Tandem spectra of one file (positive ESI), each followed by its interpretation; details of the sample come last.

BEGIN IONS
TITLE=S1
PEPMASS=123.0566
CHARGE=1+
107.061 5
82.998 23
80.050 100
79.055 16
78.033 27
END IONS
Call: Likely formula C6H6N2O ([M+H]+, ion C6H7N2O+). tR 0.8 min.
Peak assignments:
  80.050 C5H6N+
Candidates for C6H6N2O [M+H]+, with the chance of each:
  Nicotinamide, NC(=O)c1cccnc1 (0.48)
  Isonicotinamide, NC(=O)c1ccncc1 (0.09)
  4H-pyrrolo[1,2-e][1,2,5]oxadiazine, C1=NOc2cccn2C1 (0.05)
  not listed (0.38)

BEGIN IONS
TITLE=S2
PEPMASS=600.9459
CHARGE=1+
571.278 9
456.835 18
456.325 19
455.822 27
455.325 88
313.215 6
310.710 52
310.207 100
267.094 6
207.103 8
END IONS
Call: Unassigned. tR 1.2 min.

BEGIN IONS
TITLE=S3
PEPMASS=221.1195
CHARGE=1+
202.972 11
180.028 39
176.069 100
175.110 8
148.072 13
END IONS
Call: No confident match or formula. tR 1.6 min.

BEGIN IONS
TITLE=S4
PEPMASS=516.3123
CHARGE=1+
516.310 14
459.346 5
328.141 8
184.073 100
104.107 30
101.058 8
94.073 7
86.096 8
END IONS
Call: lysophosphatidylcholine; LPC 18:4; C26H46NO7P; [M+H]+. The chain is known only by its carbons and double bonds. tR 3.0 min.
Peak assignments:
  86.096 C5H12N+
  104.107 C5H14NO+
  184.073 C5H15NO4P+
  516.310 C26H47NO7P+ (precursor)

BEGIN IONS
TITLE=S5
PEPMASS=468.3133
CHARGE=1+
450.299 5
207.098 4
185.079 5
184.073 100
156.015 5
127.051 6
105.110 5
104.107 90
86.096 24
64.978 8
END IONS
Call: Fragments are those of a lysophosphatidylcholine. Mass fits LPC 14:0, C22H46NO7P, as [M+H]+. The spectrum gives chain length, not branching or attachment site. tR 3.2 min.
Peak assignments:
  86.096 C5H12N+
  104.107 C5H14NO+
  127.051 C3H12O3P+
  184.073 C5H15NO4P+
  450.299 C22H45NO6P+

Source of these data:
Instrument: 6560 Q-TOF LC/MS
Study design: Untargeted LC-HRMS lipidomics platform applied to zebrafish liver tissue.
Run type: pooled QC
Dataset: Lipidomics of zebrafish liver tissues
